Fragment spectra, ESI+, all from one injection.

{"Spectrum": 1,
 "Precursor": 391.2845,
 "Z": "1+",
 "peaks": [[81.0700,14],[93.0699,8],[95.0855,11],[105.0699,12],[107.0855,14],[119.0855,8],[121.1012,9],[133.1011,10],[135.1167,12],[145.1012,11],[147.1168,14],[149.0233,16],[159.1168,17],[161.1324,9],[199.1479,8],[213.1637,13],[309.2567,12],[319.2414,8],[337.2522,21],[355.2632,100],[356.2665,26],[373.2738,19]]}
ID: C24H40O5, seen as [M+H-H2O]+. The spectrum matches cholic acid, CC(CCC(=O)O)C1CCC2C3C(O)CC4CC(O)CCC4(C)C3CC(O)C12C (MSI level 2). Ambiguous: Muricholic acid (CC(CCC(=O)O)C1CCC2C3C(O)C(O)C4CC(O)CCC4(C)C3CCC12C) fits too. It comes off at 221 s.

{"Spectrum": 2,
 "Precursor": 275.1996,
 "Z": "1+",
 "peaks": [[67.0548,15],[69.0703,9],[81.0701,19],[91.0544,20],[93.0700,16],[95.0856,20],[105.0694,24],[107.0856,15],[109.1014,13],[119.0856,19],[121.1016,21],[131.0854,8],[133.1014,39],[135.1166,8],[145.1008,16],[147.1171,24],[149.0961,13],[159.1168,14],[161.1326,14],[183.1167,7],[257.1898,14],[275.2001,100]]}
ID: Ion formula C18H27O2+; adduct and structure open. Class: Fatty Acyls. It comes off at 222 s.

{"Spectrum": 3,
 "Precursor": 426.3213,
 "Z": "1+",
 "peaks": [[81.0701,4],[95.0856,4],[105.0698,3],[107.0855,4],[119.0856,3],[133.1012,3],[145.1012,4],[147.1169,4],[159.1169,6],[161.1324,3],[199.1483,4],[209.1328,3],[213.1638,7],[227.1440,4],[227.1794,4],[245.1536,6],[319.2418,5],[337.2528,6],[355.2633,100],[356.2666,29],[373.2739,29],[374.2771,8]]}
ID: [M+NH4]+, C24H40O5, CC(CCC(=O)O)C1CCC2C3C(O)CC4CC(O)CCC4(C)C3CC(O)C12C, cholic acid [level 2]. It comes off at 224 s.

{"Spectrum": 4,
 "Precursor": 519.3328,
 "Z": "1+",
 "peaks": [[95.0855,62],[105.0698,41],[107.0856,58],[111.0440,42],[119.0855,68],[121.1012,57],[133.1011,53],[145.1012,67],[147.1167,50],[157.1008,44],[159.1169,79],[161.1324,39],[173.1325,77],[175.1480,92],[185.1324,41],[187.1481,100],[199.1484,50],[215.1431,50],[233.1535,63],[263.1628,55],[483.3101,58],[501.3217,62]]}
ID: Main product ions: 187.1481 C14H19+, 175.1480 C13H19+. Best ion formula, uncertain: C30H47O7+. It comes off at 226 s.

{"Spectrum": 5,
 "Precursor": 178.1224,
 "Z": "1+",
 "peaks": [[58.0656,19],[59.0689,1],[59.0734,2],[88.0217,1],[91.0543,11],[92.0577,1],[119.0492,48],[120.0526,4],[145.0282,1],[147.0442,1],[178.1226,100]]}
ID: Ion formula C11H16NO+; adduct and structure open. It comes off at 232 s.
Ranked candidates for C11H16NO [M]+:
  0.34 (3-formylphenyl)methyl-trimethylazanium, C[N+](C)(C)Cc1cccc(C=O)c1
  0.27 (2-formylphenyl)methyl-trimethylazanium, C[N+](C)(C)Cc1ccccc1C=O
  0.16 trimethyl(phenacyl)azanium, C[N+](C)(C)CC(=O)c1ccccc1
  0.04 (4-formylphenyl)methyl-trimethylazanium, C[N+](C)(C)Cc1ccc(C=O)cc1
  0.19 not listed

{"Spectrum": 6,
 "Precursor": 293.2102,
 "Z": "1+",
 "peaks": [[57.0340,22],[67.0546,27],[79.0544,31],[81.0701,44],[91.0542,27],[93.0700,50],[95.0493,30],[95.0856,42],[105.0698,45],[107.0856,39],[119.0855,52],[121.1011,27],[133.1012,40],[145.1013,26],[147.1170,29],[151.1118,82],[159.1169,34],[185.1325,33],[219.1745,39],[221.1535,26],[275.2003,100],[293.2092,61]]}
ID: Ion formula C18H29O3+; adduct and structure open. It comes off at 233 s.

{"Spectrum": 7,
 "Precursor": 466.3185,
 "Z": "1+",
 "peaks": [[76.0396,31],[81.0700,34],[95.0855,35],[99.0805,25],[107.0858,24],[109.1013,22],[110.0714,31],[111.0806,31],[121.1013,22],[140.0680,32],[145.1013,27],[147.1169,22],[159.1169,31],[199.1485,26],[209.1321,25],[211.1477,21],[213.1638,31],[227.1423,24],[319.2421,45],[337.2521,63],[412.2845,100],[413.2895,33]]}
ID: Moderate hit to glycocholic acid, CC(CCC(=O)NCC(=O)O)C1CCC2C3C(O)CC4CC(O)CCC4(C)C3CC(O)C12C; C26H43NO6 as [M+H]+. The formula is firmer than the structure. It comes off at 234 s.

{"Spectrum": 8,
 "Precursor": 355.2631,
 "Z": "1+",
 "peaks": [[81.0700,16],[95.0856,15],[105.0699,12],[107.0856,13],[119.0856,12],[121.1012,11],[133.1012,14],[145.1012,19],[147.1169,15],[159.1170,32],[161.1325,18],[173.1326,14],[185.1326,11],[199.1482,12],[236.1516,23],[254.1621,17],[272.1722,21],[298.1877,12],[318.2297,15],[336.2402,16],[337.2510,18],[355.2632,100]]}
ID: Ion formula C24H35O2+; adduct and structure open. It comes off at 238 s.

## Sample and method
Sample origin: Mus musculus
MS platform: Q Exactive
Preparation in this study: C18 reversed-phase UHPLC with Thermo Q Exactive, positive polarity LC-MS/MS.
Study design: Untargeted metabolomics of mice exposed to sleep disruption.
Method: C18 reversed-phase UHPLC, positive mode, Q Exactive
Strain: C57BL/6N
Treatment: sleep disruption (group not specified)
Title: ONR MouseStudy
MassIVE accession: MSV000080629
